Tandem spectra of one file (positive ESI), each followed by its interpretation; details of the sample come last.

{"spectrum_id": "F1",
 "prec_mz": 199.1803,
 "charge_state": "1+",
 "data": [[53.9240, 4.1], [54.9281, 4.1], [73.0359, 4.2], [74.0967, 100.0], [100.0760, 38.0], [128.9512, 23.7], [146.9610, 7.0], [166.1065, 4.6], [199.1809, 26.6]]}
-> C11H23N2O+; most likely C11H22N2O as [M+H]+. No structure assigned. Class: Organic carbonic acids and derivatives. RT = 73 s.
Peak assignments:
- 199.1809 = C11H23N2O+ precursor
- 100.0760 = C5H10NO+ (loss of C6H13N)
- 74.0967 = C4H12N+ (loss of C7H11NO)
Chance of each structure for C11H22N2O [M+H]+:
- 3-cyclohexyl-1,1-diethylurea, CCN(CC)C(=O)NC1CCCCC1 (18%)
- not listed (82%)

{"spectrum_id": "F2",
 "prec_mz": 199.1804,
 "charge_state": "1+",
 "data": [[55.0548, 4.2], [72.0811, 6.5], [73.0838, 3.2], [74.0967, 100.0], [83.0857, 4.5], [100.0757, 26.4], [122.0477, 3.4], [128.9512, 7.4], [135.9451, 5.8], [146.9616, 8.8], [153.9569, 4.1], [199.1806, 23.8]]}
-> C11H23N2O+; most likely C11H22N2O as [M+H]+. No structure assigned. Class: Organic carbonic acids and derivatives. RT = 103 s.
Peak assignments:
- 199.1806 = C11H23N2O+ precursor
- 100.0757 = C5H10NO+ (loss of C6H13N)
- 83.0857 = C6H11+ (loss of C5H12N2O)
- 74.0967 = C4H12N+ (loss of C7H11NO)
- 72.0811 = C4H10N+ (loss of C7H13NO)
- 55.0548 = C4H7+ (loss of C7H16N2O)
Chance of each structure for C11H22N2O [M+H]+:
- 3-cyclohexyl-1,1-diethylurea, CCN(CC)C(=O)NC1CCCCC1 (18%)
- not listed (82%)

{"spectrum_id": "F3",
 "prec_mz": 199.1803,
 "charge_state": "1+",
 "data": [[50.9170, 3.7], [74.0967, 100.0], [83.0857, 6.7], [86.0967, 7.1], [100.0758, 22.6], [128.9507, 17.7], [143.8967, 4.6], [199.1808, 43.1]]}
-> C11H23N2O+; most likely C11H22N2O as [M+H]+. No structure assigned. Class: Organic carbonic acids and derivatives. RT = 137 s.
Peak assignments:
- 199.1808 = C11H23N2O+ precursor
- 100.0758 = C5H10NO+ (loss of C6H13N)
- 86.0967 = C5H12N+ (loss of C6H11NO)
- 83.0857 = C6H11+ (loss of C5H12N2O)
- 74.0967 = C4H12N+ (loss of C7H11NO)
Chance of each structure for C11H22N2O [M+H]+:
- 3-cyclohexyl-1,1-diethylurea, CCN(CC)C(=O)NC1CCCCC1 (18%)
- not listed (82%)

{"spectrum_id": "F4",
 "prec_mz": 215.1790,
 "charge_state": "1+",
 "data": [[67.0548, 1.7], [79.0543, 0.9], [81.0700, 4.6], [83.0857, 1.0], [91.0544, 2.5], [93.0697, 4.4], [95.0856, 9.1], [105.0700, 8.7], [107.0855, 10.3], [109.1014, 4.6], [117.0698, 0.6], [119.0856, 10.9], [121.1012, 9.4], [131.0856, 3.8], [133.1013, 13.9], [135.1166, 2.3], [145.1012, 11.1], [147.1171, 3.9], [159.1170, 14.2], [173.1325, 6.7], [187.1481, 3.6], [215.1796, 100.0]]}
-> The ion is C16H23+. RT = 344 s.
Peak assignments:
- 215.1796 = C16H23+ precursor
- 187.1481 = C14H19+ (loss of C2H4)
- 173.1325 = C13H17+ (loss of C3H6)
- 159.1170 = C12H15+ (loss of C4H8)
- 147.1171 = C11H15+ (loss of C5H8)
- 145.1012 = C11H13+ (loss of C5H10)
- 135.1166 = C10H15+ (loss of C6H8)
- 133.1013 = C10H13+ (loss of C6H10)
- 131.0856 = C10H11+ (loss of C6H12)
- 121.1012 = C9H13+ (loss of C7H10)
- 119.0856 = C9H11+ (loss of C7H12)
- 117.0698 = C9H9+ (loss of C7H14)
- 109.1014 = C8H13+ (loss of C8H10)
- 107.0855 = C8H11+ (loss of C8H12)
- 105.0700 = C8H9+ (loss of C8H14)
- 95.0856 = C7H11+ (loss of C9H12)
- 93.0697 = C7H9+ (loss of C9H14)
- 91.0544 = C7H7+ (loss of C9H16)
- 83.0857 = C6H11+ (loss of C10H12)
- 81.0700 = C6H9+ (loss of C10H14)
- 79.0543 = C6H7+ (loss of C10H16)
- 67.0548 = C5H7+ (loss of C11H16)

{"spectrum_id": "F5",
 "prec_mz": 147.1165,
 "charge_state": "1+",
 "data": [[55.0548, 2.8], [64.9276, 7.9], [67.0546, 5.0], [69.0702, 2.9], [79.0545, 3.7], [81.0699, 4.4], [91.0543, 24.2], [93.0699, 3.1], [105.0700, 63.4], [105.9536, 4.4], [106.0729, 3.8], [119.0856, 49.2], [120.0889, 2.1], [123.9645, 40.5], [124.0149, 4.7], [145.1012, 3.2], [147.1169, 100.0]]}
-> The ion is C11H15+. RT = 346 s.
Peak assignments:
- 147.1169 = C11H15+ precursor
- 119.0856 = C9H11+ (loss of C2H4)
- 105.0700 = C8H9+ (loss of C3H6)
- 93.0699 = C7H9+ (loss of C4H6)
- 91.0543 = C7H7+ (loss of C4H8)
- 81.0699 = C6H9+ (loss of C5H6)
- 79.0545 = C6H7+ (loss of C5H8)
- 69.0702 = C5H9+ (loss of C6H6)
- 67.0546 = C5H7+ (loss of C6H8)
- 55.0548 = C4H7+ (loss of C7H8)

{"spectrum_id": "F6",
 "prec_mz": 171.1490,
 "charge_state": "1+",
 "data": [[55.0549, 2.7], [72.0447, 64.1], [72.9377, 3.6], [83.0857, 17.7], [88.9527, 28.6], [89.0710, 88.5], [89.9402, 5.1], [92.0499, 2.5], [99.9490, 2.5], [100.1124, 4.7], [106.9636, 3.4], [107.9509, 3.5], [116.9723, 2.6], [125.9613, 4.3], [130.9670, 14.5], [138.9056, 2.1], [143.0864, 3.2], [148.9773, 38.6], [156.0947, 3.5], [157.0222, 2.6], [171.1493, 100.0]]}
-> The ion is C9H19N2O+. RT = 349 s.
Peak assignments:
- 171.1493 = C9H19N2O+ precursor
- 100.1124 = C6H14N+ (loss of C3H5NO)
- 89.0710 = C3H9N2O+ (loss of C6H10)
- 83.0857 = C6H11+ (loss of C3H8N2O)
- 72.0447 = C3H6NO+ (loss of C6H13N)
Chance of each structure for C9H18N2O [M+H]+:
- 3-Cyclohexyl-1,1-dimethylurea, CN(C)C(=O)NC1CCCCC1 (37%)
- not listed (63%)

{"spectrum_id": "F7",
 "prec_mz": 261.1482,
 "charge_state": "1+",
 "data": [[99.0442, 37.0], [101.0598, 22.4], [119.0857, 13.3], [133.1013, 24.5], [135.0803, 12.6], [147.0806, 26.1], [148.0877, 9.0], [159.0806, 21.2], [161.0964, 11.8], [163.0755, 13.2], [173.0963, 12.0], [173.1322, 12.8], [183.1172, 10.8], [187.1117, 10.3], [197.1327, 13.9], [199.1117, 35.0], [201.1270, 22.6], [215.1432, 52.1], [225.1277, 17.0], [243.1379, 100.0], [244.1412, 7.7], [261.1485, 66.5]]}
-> C16H21O3+; most likely C16H20O3 as [M+H]+. No structure assigned. RT = 353 s.
Peak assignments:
- 261.1485 = C16H21O3+ precursor
- 243.1379 = C16H19O2+ (loss of H2O)
- 225.1277 = C16H17O+ (loss of 2 H2O)
- 215.1432 = C15H19O+ (loss of CH2O2)
- 201.1270 = C14H17O+ (loss of C2H4O2)
- 199.1117 = C14H15O+ (loss of C2H6O2)
- 197.1327 = C15H17+ (loss of CH2O2 + H2O)
- 187.1117 = C13H15O+ (loss of C3H6O2)
- 183.1172 = C14H15+ (loss of C2H6O3)
- 173.1322 = C13H17+ (loss of C3H4O3)
- 173.0963 = C12H13O+ (loss of C4H8O2)
- 163.0755 = C10H11O2+ (loss of C6H10O)
- 161.0964 = C11H13O+ (loss of C5H8O2)
- 159.0806 = C11H11O+ (loss of C5H10O2)
- 147.0806 = C10H11O+ (loss of C6H10O2)
- 135.0803 = C9H11O+ (loss of C7H10O2)
- 133.1013 = C10H13+ (loss of C6H8O3)
- 119.0857 = C9H11+ (loss of C7H10O3)
- 101.0598 = C5H9O2+ (loss of C11H12O)
- 99.0442 = C5H7O2+ (loss of C11H14O)
Chance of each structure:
- CC(O)C=CC1C=CC(=O)C1=CCCCCCC(=O)O as [M+H-H2O]+ (5%)
- CC=CCC1C=CC(=O)C1=CCC1CCCC(=O)O1 as [M+H]+ (5%)
- not listed (90%)

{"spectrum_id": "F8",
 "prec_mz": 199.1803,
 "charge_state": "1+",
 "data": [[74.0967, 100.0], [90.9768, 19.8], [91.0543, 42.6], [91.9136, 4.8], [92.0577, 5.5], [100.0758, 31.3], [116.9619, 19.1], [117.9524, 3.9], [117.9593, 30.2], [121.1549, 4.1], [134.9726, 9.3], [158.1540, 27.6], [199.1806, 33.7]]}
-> C11H23N2O+; most likely C11H22N2O as [M+H]+. No structure assigned. Class: Organic carbonic acids and derivatives. RT = 362 s.
Peak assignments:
- 199.1806 = C11H23N2O+ precursor
- 158.1540 = C9H20NO+ (loss of C2H3N)
- 100.0758 = C5H10NO+ (loss of C6H13N)
- 91.0543 = C7H7+ (loss of C4H16N2O)
- 74.0967 = C4H12N+ (loss of C7H11NO)
Chance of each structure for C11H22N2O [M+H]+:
- 3-cyclohexyl-1,1-diethylurea, CCN(CC)C(=O)NC1CCCCC1 (38%)
- not listed (62%)

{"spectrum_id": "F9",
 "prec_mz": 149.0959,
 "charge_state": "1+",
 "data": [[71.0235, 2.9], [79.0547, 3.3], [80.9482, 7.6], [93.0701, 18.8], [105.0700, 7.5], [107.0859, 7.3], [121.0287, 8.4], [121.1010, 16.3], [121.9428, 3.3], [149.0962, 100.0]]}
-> The ion is C10H13O+. RT = 377 s.
Peak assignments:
- 149.0962 = C10H13O+ precursor
- 121.1010 = C9H13+ (loss of CO)
- 107.0859 = C8H11+ (loss of C2H2O)
- 105.0700 = C8H9+ (loss of C2H4O)
- 93.0701 = C7H9+ (loss of C3H4O)
- 79.0547 = C6H7+ (loss of C4H6O)
Chance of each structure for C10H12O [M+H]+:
- Mesitaldehyde, Cc1cc(C)c(C=O)c(C)c1 (9%)
- Cuminaldehyde, CC(C)c1ccc(C=O)cc1 (3%)
- 2,4,5-trimethylbenzaldehyde, Cc1cc(C)c(C=O)cc1C (3%)
- not listed (85%)

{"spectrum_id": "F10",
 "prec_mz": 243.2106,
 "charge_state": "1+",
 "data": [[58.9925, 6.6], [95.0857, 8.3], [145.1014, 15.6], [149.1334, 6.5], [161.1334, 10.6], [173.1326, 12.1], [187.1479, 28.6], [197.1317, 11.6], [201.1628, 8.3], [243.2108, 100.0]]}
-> The ion is C18H27+. RT = 378 s.
Peak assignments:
- 243.2108 = C18H27+ precursor
- 187.1479 = C14H19+ (loss of C4H8)
- 173.1326 = C13H17+ (loss of C5H10)
- 161.1334 = C12H17+ (loss of C6H10)
- 149.1334 = C11H17+ (loss of C7H10)
- 145.1014 = C11H13+ (loss of C7H14)
- 95.0857 = C7H11+ (loss of C11H16)
Chance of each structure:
- CC(C=CC1=C(C)CCCC1(C)C)=CC=CC(C)O as [M+H-H2O]+ (11%)
- 5-methyltetracyclo[7.5.3.01,10.04,9]heptadeca-2,7-diene, CC1CC=CC23CCCC4(C=CC12)CCCCC43 as [M+H]+ (3%)
- not listed (86%)

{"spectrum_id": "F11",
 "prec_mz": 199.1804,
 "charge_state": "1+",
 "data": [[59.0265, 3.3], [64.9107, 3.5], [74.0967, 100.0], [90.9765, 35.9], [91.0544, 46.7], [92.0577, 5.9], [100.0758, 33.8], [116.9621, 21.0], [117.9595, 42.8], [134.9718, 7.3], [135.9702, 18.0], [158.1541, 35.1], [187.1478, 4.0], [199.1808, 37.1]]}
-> The ion is C11H23N2O+. Class: Organic carbonic acids and derivatives. RT = 398 s.
Peak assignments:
- 199.1808 = C11H23N2O+ precursor
- 158.1541 = C9H20NO+ (loss of C2H3N)
- 100.0758 = C5H10NO+ (loss of C6H13N)
- 91.0544 = C7H7+ (loss of C4H16N2O)
- 74.0967 = C4H12N+ (loss of C7H11NO)

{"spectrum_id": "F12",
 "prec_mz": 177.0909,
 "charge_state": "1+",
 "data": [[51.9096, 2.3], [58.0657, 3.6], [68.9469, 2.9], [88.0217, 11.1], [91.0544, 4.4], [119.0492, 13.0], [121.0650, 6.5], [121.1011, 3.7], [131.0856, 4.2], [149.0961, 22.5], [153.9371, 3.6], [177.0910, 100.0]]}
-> The ion is C11H13O2+. RT = 426 s.
Peak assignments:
- 177.0910 = C11H13O2+ precursor
- 149.0961 = C10H13O+ (loss of CO)
- 131.0856 = C10H11+ (loss of CH2O2)
- 121.1011 = C9H13+ (loss of C2O2)
- 121.0650 = C8H9O+ (loss of C3H4O)
- 119.0492 = C8H7O+ (loss of C3H6O)
- 91.0544 = C7H7+ (loss of C4H6O2)

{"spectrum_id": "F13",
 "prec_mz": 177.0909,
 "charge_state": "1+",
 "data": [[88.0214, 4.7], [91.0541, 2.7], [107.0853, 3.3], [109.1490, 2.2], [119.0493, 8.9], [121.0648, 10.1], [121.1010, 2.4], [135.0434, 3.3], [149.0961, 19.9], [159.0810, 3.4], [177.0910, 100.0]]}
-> The ion is C11H13O2+. RT = 477 s.
Peak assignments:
- 177.0910 = C11H13O2+ precursor
- 159.0810 = C11H11O+ (loss of H2O)
- 149.0961 = C10H13O+ (loss of CO)
- 135.0434 = C8H7O2+ (loss of C3H6)
- 121.1010 = C9H13+ (loss of C2O2)
- 121.0648 = C8H9O+ (loss of C3H4O)
- 119.0493 = C8H7O+ (loss of C3H6O)
- 107.0853 = C8H11+ (loss of C3H2O2)
- 91.0541 = C7H7+ (loss of C4H6O2)

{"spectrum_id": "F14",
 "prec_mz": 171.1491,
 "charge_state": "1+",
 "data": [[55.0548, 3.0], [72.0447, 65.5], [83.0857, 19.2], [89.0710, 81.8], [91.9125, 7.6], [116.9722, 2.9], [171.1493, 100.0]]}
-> C9H19N2O+; most likely C9H18N2O as [M+H]+. No structure assigned. RT = 614 s.
Peak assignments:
- 171.1493 = C9H19N2O+ precursor
- 89.0710 = C3H9N2O+ (loss of C6H10)
- 83.0857 = C6H11+ (loss of C3H8N2O)
- 72.0447 = C3H6NO+ (loss of C6H13N)
Chance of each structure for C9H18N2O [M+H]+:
- 3-Cyclohexyl-1,1-dimethylurea, CN(C)C(=O)NC1CCCCC1 (28%)
- not listed (72%)

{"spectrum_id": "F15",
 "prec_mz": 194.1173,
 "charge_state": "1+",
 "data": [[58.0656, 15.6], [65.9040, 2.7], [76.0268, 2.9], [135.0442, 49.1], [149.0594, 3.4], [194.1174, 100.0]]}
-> C11H16NO2+; most likely C11H15NO2 as [M+H]+. No structure assigned. RT = 617 s.
Peak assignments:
- 194.1174 = C11H16NO2+ precursor
- 149.0594 = C9H9O2+ (loss of C2H7N)
- 135.0442 = C8H7O2+ (loss of C3H9N)
- 58.0656 = C3H8N+ (loss of C8H8O2)
Chance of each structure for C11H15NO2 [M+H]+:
- 1,3-Benzodioxolylbutanamine, CCC(N)Cc1ccc2c(c1)OCO2 (9%)
- CNC(C)Cc1cccc(C(=O)O)c1 (in silico) (6%)
- 3-[[ethyl(methyl)amino]methyl]benzoic acid, CCN(C)Cc1cccc(C(=O)O)c1 (4%)
- not listed (81%)

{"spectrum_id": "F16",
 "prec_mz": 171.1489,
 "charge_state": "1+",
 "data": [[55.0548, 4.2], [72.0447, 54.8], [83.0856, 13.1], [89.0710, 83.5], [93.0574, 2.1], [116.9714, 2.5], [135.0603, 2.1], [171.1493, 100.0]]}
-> C9H19N2O+; most likely C9H18N2O as [M+H]+. No structure assigned. RT = 645 s.
Peak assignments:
- 171.1493 = C9H19N2O+ precursor
- 89.0710 = C3H9N2O+ (loss of C6H10)
- 83.0856 = C6H11+ (loss of C3H8N2O)
- 72.0447 = C3H6NO+ (loss of C6H13N)
- 55.0548 = C4H7+ (loss of C5H12N2O)
Chance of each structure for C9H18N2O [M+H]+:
- 3-Cyclohexyl-1,1-dimethylurea, CN(C)C(=O)NC1CCCCC1 (28%)
- not listed (72%)

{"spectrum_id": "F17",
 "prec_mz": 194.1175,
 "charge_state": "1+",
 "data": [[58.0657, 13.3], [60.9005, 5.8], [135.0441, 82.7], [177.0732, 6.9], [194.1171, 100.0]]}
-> C11H16NO2+; most likely C11H15NO2 as [M+H]+. No structure assigned. RT = 648 s.
Peak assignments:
- 194.1171 = C11H16NO2+ precursor
- 135.0441 = C8H7O2+ (loss of C3H9N)
- 58.0657 = C3H8N+ (loss of C8H8O2)
Chance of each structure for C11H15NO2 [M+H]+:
- 1,3-Benzodioxolylbutanamine, CCC(N)Cc1ccc2c(c1)OCO2 (24%)
- CNC(C)Cc1cccc(C(=O)O)c1 (in silico) (3%)
- not listed (73%)

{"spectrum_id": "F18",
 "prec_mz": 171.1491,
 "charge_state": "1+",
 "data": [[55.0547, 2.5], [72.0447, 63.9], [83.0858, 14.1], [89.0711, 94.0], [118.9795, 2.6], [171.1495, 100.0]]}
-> C9H19N2O+; most likely C9H18N2O as [M+H]+. No structure assigned. RT = 675 s.
Peak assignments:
- 171.1495 = C9H19N2O+ precursor
- 89.0711 = C3H9N2O+ (loss of C6H10)
- 83.0858 = C6H11+ (loss of C3H8N2O)
- 72.0447 = C3H6NO+ (loss of C6H13N)
Chance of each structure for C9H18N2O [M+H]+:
- 3-Cyclohexyl-1,1-dimethylurea, CN(C)C(=O)NC1CCCCC1 (28%)
- not listed (72%)

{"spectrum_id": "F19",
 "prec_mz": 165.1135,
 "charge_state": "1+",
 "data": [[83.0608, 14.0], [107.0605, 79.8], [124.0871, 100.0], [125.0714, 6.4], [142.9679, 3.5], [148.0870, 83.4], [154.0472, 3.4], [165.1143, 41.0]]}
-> The ion is C8H13N4+. RT = 703 s.
Peak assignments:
- 165.1143 = C8H13N4+ precursor
- 148.0870 = C8H10N3+ (loss of NH3)
- 124.0871 = C6H10N3+ (loss of C2H3N)
- 107.0605 = C6H7N2+ (loss of C2H6N2)
- 83.0608 = C4H7N2+ (loss of C4H6N2)

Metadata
Organism or sample type: Rattus norvegicus
Instrument: Q Exactive
Preparation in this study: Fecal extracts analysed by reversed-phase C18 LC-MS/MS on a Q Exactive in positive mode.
Material: feces
Setting: chronic disruption of rhythms
Treatment: control diet
Project: ONR Primary - Rat - fecal
